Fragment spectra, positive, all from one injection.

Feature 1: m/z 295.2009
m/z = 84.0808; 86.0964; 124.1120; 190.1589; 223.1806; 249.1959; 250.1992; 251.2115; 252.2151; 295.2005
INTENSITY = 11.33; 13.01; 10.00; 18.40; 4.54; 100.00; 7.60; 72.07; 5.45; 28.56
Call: Ion C16H27N2O3+, likely [M+H]+ of C16H26N2O3; structure open. Confidence 0.70. RT 242 s.
Structure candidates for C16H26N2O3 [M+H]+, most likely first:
- CCCC12CN3CC(CCC)(CN(C1)C3(C)C(=O)O)C2=O (0.06)
- CC(C)C12CN3CC(C(C)C)(CN(C1)C3(C)C(=O)O)C2=O (0.04)
- something else (0.90)
Peak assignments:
- 84.0808 C5H10N+
- 86.0964 C5H12N+
- 124.1120 C8H14N+
- 190.1589 C13H20N+
- 223.1806 C13H23N2O+ loss of C3H4O2
- 249.1959 C15H25N2O+ loss of CH2O2
- 251.2115 C15H27N2O+ loss of CO2
- 295.2005 C16H27N2O3+ (precursor)

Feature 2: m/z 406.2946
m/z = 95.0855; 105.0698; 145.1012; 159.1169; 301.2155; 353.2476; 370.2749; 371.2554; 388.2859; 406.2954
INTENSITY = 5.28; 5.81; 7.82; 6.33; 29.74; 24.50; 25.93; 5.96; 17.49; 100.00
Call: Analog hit: 3-alpha-7-beta-12-keto | CC(CCC(=O)O)C1CCC2C3C(O)CC4CC(O)CCC4(C)C3CC(=O)C12C | [M+H]+ | delta -0.9840 | +HN -O. So [M+H]+ of C24H39NO4. The scaffold is a hypothesis. RT 242 s.
Peak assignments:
- 95.0855 C7H11+
- 105.0698 C8H9+
- 145.1012 C11H13+
- 159.1169 C12H15+
- 353.2476 C24H33O2+ loss of 2 H2O + NH3
- 370.2749 C24H36NO2+ loss of 2 H2O
- 388.2859 C24H38NO3+ loss of H2O
- 406.2954 C24H40NO4+ (precursor)

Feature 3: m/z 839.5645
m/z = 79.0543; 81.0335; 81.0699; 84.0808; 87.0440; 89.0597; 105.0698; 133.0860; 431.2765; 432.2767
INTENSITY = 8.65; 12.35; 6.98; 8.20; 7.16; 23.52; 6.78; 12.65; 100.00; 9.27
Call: Ion formula C48H80NaO10+; adduct and structure open. Confidence 0.92. RT 242 s.
Peak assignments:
- 79.0543 C6H7+
- 81.0335 C5H5O+
- 81.0699 C6H9+
- 87.0440 C4H7O2+
- 105.0698 C8H9+
- 431.2765 C24H40NaO5+

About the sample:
Sample origin: Homo sapiens
Acquired on: Q Exactive
Study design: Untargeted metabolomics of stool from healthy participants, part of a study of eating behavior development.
Run details: extract: ethanol-water (9:1); clinical group: healthy; material: stool; method: C18 RP-UHPLC, Q Exactive, positive mode
Study: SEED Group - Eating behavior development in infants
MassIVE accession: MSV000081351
